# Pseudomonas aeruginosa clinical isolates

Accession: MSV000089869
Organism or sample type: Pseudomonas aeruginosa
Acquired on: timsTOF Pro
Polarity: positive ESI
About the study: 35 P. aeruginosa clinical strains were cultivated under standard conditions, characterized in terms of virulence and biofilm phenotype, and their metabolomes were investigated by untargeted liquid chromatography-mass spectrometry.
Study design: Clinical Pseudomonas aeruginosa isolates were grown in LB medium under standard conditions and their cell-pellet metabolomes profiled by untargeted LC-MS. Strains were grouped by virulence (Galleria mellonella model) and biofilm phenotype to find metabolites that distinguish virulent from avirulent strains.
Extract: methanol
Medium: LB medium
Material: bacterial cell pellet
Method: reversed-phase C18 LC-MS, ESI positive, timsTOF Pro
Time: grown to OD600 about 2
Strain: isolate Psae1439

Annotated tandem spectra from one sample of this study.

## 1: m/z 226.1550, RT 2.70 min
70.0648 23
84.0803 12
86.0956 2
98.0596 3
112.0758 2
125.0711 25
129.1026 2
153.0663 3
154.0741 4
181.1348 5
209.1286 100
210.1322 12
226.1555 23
C11H20N3O2+; most likely C11H19N3O2 as [M+H]+. No structure assigned. Likely class: Carboxylic acids and derivatives.
Structure candidates for C11H19N3O2 [M+H]+, most likely first: 30% NCCCCC1NC(=O)C2CCCN2C1=O | 70% not listed
Annotated peaks: 70.0648 = C4H8N+ | 84.0803 = C5H10N+ | 125.0711 = C6H9N2O+ | 209.1286 = C11H17N2O2+ (NH3 lost) | 226.1555 = C11H20N3O2+ (precursor)

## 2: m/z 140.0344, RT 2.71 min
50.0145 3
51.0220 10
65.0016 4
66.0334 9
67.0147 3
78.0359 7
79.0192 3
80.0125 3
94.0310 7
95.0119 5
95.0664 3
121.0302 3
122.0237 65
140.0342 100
C6H6NO3+; most likely C6H5NO3 as [M+H]+. No structure assigned.
Structure candidates for C6H5NO3 [M+H]+, most likely first: 15% 2-nitrophenol, O=[N+]([O-])c1ccccc1O | 6% 6-hydroxynicotinate, O=C(O)c1ccc(=O)[nH]c1 | 3% 2-oxo-1H-pyridine-3-carboxylic acid, O=C(O)c1ccc[nH]c1=O | 76% not listed
Annotated peaks: 65.0016 = C4HO+ (C2H5NO2 lost) | 66.0334 = C4H4N+ (C2H2O3 lost) | 80.0125 = C4H2NO+ (C2H4O2 lost) | 95.0119 = C5H3O2+ (CH3NO lost) | 122.0237 = C6H4NO2+ (H2O lost) | 140.0342 = C6H6NO3+ (precursor)

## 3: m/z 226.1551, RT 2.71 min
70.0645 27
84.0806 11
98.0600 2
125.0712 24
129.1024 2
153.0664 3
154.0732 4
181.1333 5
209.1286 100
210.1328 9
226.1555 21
Ion formula C11H20N3O2+; adduct and structure open. Likely class: Carboxylic acids and derivatives.
Annotated peaks: 70.0645 = C4H8N+ | 84.0806 = C5H10N+ | 125.0712 = C6H9N2O+ | 181.1333 = C10H17N2O+ (CH3NO lost) | 209.1286 = C11H17N2O2+ (NH3 lost) | 226.1555 = C11H20N3O2+ (precursor)

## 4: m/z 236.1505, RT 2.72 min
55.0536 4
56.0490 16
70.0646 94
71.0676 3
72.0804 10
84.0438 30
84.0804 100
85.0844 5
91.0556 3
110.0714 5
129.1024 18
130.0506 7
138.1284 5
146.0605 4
Ion formula C11H18N5O+; adduct and structure open. Another ion of the same compound would help confirm this.
Annotated peaks: 55.0536 = C4H7+ | 56.0490 = C3H6N+ | 70.0646 = C4H8N+ | 72.0804 = C4H10N+ | 84.0438 = C4H6NO+ | 84.0804 = C5H10N+ | 110.0714 = C5H8N3+ | 129.1024 = C6H13N2O+ | 138.1284 = C9H16N+ (C2H2N4O lost) | 146.0605 = C9H8NO+ (C2H10N4 lost)

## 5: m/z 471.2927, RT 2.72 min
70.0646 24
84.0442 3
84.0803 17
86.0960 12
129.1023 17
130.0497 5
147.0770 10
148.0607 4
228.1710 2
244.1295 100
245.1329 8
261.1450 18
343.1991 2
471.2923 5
C21H39N6O6+; most likely C21H38N6O6 as [M+H]+. No structure assigned. Likely class: Carboxylic acids and derivatives.
Structure candidates for C21H38N6O6 [M+H]+, most likely first: 20% CC(C)C(NC(=O)C(N)CCCCN)C(=O)N1CCCC1C(=O)NC(CCC(N)=O)C(=O)O (in silico) | 80% not listed
Annotated peaks: 70.0646 = C4H8N+ | 84.0803 = C5H10N+ | 86.0960 = C5H12N+ | 129.1023 = C6H13N2O+ | 130.0497 = C5H8NO3+ | 147.0770 = C5H11N2O3+ | 148.0607 = C5H10NO4+ | 244.1295 = C10H18N3O4+ | 261.1450 = C11H21N2O5+ | 471.2923 = C21H39N6O6+ (precursor)

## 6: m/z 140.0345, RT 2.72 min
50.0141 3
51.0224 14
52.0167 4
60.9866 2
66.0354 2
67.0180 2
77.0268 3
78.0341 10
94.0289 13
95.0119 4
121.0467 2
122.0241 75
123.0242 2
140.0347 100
6-hydroxynicotinate, C6H5NO3, [M+H]+, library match (level 2). SMILES O=C(O)c1ccc(O)nc1. Belongs to Organoheterocyclic compounds > Pyridines and derivatives.
Annotated peaks: 51.0224 = C4H3+ (C2H3NO3 lost) | 67.0180 = C4H3O+ (C2H3NO2 lost) | 78.0341 = C5H4N+ (CH2O3 lost) | 94.0289 = C5H4NO+ (CH2O2 lost) | 95.0119 = C5H3O2+ (CH3NO lost) | 122.0241 = C6H4NO2+ (H2O lost) | 140.0347 = C6H6NO3+ (precursor)

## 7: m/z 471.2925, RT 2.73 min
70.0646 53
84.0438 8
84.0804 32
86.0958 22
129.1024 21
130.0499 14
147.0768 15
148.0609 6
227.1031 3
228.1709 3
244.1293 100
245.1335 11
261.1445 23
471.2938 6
C21H39N6O6+; most likely C21H38N6O6 as [M+H]+. No structure assigned. Likely class: Carboxylic acids and derivatives.
Structure candidates for C21H38N6O6 [M+H]+, most likely first: 20% CC(C)C(NC(=O)C(N)CCCCN)C(=O)N1CCCC1C(=O)NC(CCC(N)=O)C(=O)O (in silico) | 80% not listed
Annotated peaks: 70.0646 = C4H8N+ | 84.0438 = C4H6NO+ | 84.0804 = C5H10N+ | 86.0958 = C5H12N+ | 129.1024 = C6H13N2O+ | 130.0499 = C5H8NO3+ | 147.0768 = C5H11N2O3+ | 148.0609 = C5H10NO4+ | 244.1293 = C10H18N3O4+ | 261.1445 = C11H21N2O5+ | 471.2938 = C21H39N6O6+ (precursor)

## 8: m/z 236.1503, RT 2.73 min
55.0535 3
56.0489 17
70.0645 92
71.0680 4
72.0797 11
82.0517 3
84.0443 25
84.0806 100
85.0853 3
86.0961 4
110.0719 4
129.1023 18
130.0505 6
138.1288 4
Ion formula C11H18N5O+; adduct and structure open. Another ion of the same compound would help confirm this.
Annotated peaks: 56.0489 = C3H6N+ | 70.0645 = C4H8N+ | 84.0443 = C4H6NO+ | 84.0806 = C5H10N+ | 86.0961 = C5H12N+ | 110.0719 = C5H8N3+ | 129.1023 = C6H13N2O+

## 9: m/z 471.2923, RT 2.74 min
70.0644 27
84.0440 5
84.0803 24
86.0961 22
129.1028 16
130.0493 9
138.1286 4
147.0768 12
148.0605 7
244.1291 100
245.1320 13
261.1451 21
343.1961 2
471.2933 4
C21H39N6O6+; most likely C21H38N6O6 as [M+H]+. No structure assigned. Likely class: Carboxylic acids and derivatives.
Structure candidates for C21H38N6O6 [M+H]+, most likely first: 20% CC(C)C(NC(=O)C(N)CCCCN)C(=O)N1CCCC1C(=O)NC(CCC(N)=O)C(=O)O (in silico) | 80% not listed
Annotated peaks: 70.0644 = C4H8N+ | 84.0440 = C4H6NO+ | 84.0803 = C5H10N+ | 86.0961 = C5H12N+ | 129.1028 = C6H13N2O+ | 130.0493 = C5H8NO3+ | 147.0768 = C5H11N2O3+ | 148.0605 = C5H10NO4+ | 244.1291 = C10H18N3O4+ | 261.1451 = C11H21N2O5+ | 471.2933 = C21H39N6O6+ (precursor)

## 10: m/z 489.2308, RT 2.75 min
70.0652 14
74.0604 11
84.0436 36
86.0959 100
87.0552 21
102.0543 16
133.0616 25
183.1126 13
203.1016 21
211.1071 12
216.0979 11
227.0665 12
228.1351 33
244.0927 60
C19H33N6O9+; most likely C19H32N6O9 as [M+H]+. No structure assigned. Likely class: Polypeptides.
Structure candidates for C19H32N6O9 [M+H]+, most likely first: 9% CC(C)CC(N)C(=O)NC(CC(N)=O)C(=O)NC(CCC(=O)O)C(=O)NC(CC(N)=O)C(=O)O (in silico) | 4% CCC(C)C(N)C(=O)NC(CC(N)=O)C(=O)NC(CCC(=O)O)C(=O)NC(CC(N)=O)C(=O)O (in silico) | 87% not listed
Annotated peaks: 70.0652 = C4H8N+ | 74.0604 = C3H8NO+ | 84.0436 = C4H6NO+ | 86.0959 = C5H12N+ | 87.0552 = C3H7N2O+ | 102.0543 = C4H8NO2+ | 133.0616 = C4H9N2O3+ | 183.1126 = C9H15N2O2+ | 211.1071 = C10H15N2O3+ | 216.0979 = C8H14N3O4+ | 227.0665 = C9H11N2O5+ | 228.1351 = C10H18N3O3+ | 244.0927 = C9H14N3O5+

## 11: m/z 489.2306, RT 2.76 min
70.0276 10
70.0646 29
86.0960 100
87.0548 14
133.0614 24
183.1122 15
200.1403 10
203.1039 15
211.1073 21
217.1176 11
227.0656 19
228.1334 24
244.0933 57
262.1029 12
C19H33N6O9+; most likely C19H32N6O9 as [M+H]+. No structure assigned. Likely class: Polypeptides.
Structure candidates for C19H32N6O9 [M+H]+, most likely first: 9% CC(C)CC(N)C(=O)NC(CC(N)=O)C(=O)NC(CCC(=O)O)C(=O)NC(CC(N)=O)C(=O)O (in silico) | 4% CCC(C)C(N)C(=O)NC(CC(N)=O)C(=O)NC(CCC(=O)O)C(=O)NC(CC(N)=O)C(=O)O (in silico) | 87% not listed
Annotated peaks: 70.0646 = C4H8N+ | 86.0960 = C5H12N+ | 87.0548 = C3H7N2O+ | 133.0614 = C4H9N2O3+ | 183.1122 = C9H15N2O2+ | 200.1403 = C9H18N3O2+ | 203.1039 = C9H11N6+ | 211.1073 = C10H15N2O3+ | 217.1176 = C9H17N2O4+ | 227.0656 = C9H11N2O5+ | 244.0933 = C9H14N3O5+ | 262.1029 = C9H16N3O6+

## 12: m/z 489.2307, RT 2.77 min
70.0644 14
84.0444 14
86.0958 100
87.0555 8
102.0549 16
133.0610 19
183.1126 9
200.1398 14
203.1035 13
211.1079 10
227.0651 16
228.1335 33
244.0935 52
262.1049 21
C19H33N6O9+; most likely C19H32N6O9 as [M+H]+. No structure assigned. Likely class: Polypeptides.
Structure candidates for C19H32N6O9 [M+H]+, most likely first: 9% CC(C)CC(N)C(=O)NC(CC(N)=O)C(=O)NC(CCC(=O)O)C(=O)NC(CC(N)=O)C(=O)O (in silico) | 4% CCC(C)C(N)C(=O)NC(CC(N)=O)C(=O)NC(CCC(=O)O)C(=O)NC(CC(N)=O)C(=O)O (in silico) | 87% not listed
Annotated peaks: 70.0644 = C4H8N+ | 84.0444 = C4H6NO+ | 86.0958 = C5H12N+ | 87.0555 = C3H7N2O+ | 102.0549 = C4H8NO2+ | 133.0610 = C4H9N2O3+ | 183.1126 = C9H15N2O2+ | 200.1398 = C9H18N3O2+ | 211.1079 = C10H15N2O3+ | 227.0651 = C7H9N5O4+• | 244.0935 = C9H14N3O5+

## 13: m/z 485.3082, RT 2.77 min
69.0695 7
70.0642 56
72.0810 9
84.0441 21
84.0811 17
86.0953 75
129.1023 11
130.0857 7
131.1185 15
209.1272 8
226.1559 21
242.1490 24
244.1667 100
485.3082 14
C22H41N6O6+; most likely C22H40N6O6 as [M+H]+. No structure assigned. Likely class: Polypeptides.
Structure candidates for C22H40N6O6 [M+H]+, most likely first: 17% CCC(C)C(N)C(=O)NC(CCC(N)=O)C(=O)N1CCCC1C(=O)NC(CCCCN)C(=O)O (in silico) | 3% CC(C)CC(N)C(=O)NC(CCC(N)=O)C(=O)N1CCCC1C(=O)NC(CCCCN)C(=O)O (in silico) | 80% not listed
Annotated peaks: 69.0695 = C5H9+ | 72.0810 = C4H10N+ | 84.0441 = C4H6NO+ | 84.0811 = C5H10N+ | 129.1023 = C6H13N2O+ | 130.0857 = C6H12NO2+ | 131.1185 = C6H15N2O+ | 226.1559 = C11H20N3O2+ | 244.1667 = C11H22N3O3+ | 485.3082 = C22H41N6O6+ (precursor)

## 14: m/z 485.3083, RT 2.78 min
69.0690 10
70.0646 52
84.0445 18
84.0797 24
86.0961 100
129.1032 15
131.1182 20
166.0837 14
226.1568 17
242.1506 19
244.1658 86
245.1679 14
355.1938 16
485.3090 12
C22H41N6O6+; most likely C22H40N6O6 as [M+H]+. No structure assigned. Likely class: Polypeptides.
Structure candidates for C22H40N6O6 [M+H]+, most likely first: 17% CCC(C)C(N)C(=O)NC(CCC(N)=O)C(=O)N1CCCC1C(=O)NC(CCCCN)C(=O)O (in silico) | 3% CC(C)CC(N)C(=O)NC(CCC(N)=O)C(=O)N1CCCC1C(=O)NC(CCCCN)C(=O)O (in silico) | 80% not listed
Annotated peaks: 69.0690 = C5H9+ | 70.0646 = C4H8N+ | 84.0445 = C4H6NO+ | 86.0961 = C5H12N+ | 129.1032 = C6H13N2O+ | 131.1182 = C6H15N2O+ | 242.1506 = C11H20N3O3+ | 244.1658 = C11H22N3O3+ | 485.3090 = C22H41N6O6+ (precursor)

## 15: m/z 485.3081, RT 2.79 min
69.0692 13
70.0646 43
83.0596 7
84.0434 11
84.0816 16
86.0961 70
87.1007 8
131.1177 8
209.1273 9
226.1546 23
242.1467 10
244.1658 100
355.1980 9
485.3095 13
C22H41N6O6+; most likely C22H40N6O6 as [M+H]+. No structure assigned. Likely class: Polypeptides.
Structure candidates for C22H40N6O6 [M+H]+, most likely first: 17% CCC(C)C(N)C(=O)NC(CCC(N)=O)C(=O)N1CCCC1C(=O)NC(CCCCN)C(=O)O (in silico) | 3% CC(C)CC(N)C(=O)NC(CCC(N)=O)C(=O)N1CCCC1C(=O)NC(CCCCN)C(=O)O (in silico) | 80% not listed
Annotated peaks: 69.0692 = C5H9+ | 70.0646 = C4H8N+ | 83.0596 = C4H7N2+ | 84.0816 = C5H10N+ | 86.0961 = C5H12N+ | 131.1177 = C6H15N2O+ | 226.1546 = C11H20N3O2+ | 242.1467 = C6H20N5O5+ | 244.1658 = C11H22N3O3+ | 355.1980 = C16H27N4O5+ | 485.3095 = C22H41N6O6+ (precursor)

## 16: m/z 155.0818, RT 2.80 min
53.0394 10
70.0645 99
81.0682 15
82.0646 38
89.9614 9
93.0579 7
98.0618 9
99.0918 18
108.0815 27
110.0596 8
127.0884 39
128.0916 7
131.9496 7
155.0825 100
Ion formula C7H11N2O2+; adduct and structure open. Likely class: Carboxylic acids and derivatives. Possibly formed in the source.
Annotated peaks: 53.0394 = C4H5+ | 70.0645 = C4H8N+ (C3H3NO2 lost) | 82.0646 = C5H8N+ (C2H3NO2 lost) | 99.0918 = C5H11N2+ (C2O2 lost) | 110.0596 = C6H8NO+ (CH3NO lost) | 155.0825 = C7H11N2O2+ (precursor)

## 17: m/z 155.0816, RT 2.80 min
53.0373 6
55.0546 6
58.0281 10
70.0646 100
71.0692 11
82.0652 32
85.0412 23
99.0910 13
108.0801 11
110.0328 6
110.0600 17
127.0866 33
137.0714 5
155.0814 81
Ion formula C7H11N2O2+; adduct and structure open. Likely class: Carboxylic acids and derivatives. Possibly formed in the source.
Annotated peaks: 55.0546 = C4H7+ | 58.0281 = C2H4NO+ (C5H7NO lost) | 70.0646 = C4H8N+ (C3H3NO2 lost) | 82.0652 = C5H8N+ (C2H3NO2 lost) | 99.0910 = C5H11N2+ (C2O2 lost) | 110.0600 = C6H8NO+ (CH3NO lost) | 127.0866 = C6H11N2O+ (CO lost) | 137.0714 = C7H9N2O+ (H2O lost) | 155.0814 = C7H11N2O2+ (precursor)

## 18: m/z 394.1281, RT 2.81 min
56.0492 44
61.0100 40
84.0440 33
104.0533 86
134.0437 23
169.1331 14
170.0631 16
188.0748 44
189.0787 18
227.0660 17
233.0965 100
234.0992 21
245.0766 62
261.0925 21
C14H24N3O8S+; most likely C14H23N3O8S as [M+H]+. No structure assigned.
Structure candidates for C14H23N3O8S [M+H]+, most likely first: 47% Met-Glu-Asp, CSCCC(N)C(=O)NC(CCC(=O)O)C(=O)NC(CC(=O)O)C(=O)O | 53% not listed
Annotated peaks: 56.0492 = C3H6N+ | 61.0100 = C2H5S+ | 84.0440 = C4H6NO+ | 104.0533 = C4H10NS+ | 169.1331 = C9H17N2O+ | 170.0631 = C8H12NOS+ | 188.0748 = C8H14NO2S+ | 227.0660 = C9H11N2O5+ | 233.0965 = C9H17N2O3S+ | 245.0766 = C9H13N2O6+ | 261.0925 = C13H15N3OS+•

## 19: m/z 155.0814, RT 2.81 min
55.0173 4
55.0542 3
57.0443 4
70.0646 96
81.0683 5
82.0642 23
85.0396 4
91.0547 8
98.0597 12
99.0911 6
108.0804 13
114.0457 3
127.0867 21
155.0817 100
Ion formula C7H11N2O2+; adduct and structure open. Likely class: Carboxylic acids and derivatives. Possibly formed in the source.
Annotated peaks: 57.0443 = C2H5N2+ (C5H6O2 lost) | 70.0646 = C4H8N+ (C3H3NO2 lost) | 82.0642 = C5H8N+ (C2H3NO2 lost) | 85.0396 = C3H5N2O+ (C4H6O lost) | 98.0597 = C5H8NO+ (C2H3NO lost) | 99.0911 = C5H11N2+ (C2O2 lost) | 127.0867 = C6H11N2O+ (CO lost) | 155.0817 = C7H11N2O2+ (precursor)

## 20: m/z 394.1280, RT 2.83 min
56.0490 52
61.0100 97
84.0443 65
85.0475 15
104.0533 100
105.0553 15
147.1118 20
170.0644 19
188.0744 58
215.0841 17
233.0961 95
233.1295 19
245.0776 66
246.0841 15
C14H24N3O8S+; most likely C14H23N3O8S as [M+H]+. No structure assigned.
Structure candidates for C14H23N3O8S [M+H]+, most likely first: 47% Met-Glu-Asp, CSCCC(N)C(=O)NC(CCC(=O)O)C(=O)NC(CC(=O)O)C(=O)O | 53% not listed
Annotated peaks: 56.0490 = C3H6N+ | 61.0100 = C2H5S+ | 84.0443 = C4H6NO+ | 104.0533 = C4H10NS+ | 170.0644 = C8H12NOS+ | 188.0744 = C8H14NO2S+ | 215.0841 = C9H15N2O2S+ | 233.0961 = C9H17N2O3S+ | 233.1295 = C13H17N2O2+ | 245.0776 = C9H13N2O6+ | 246.0841 = C9H14N2O6+•
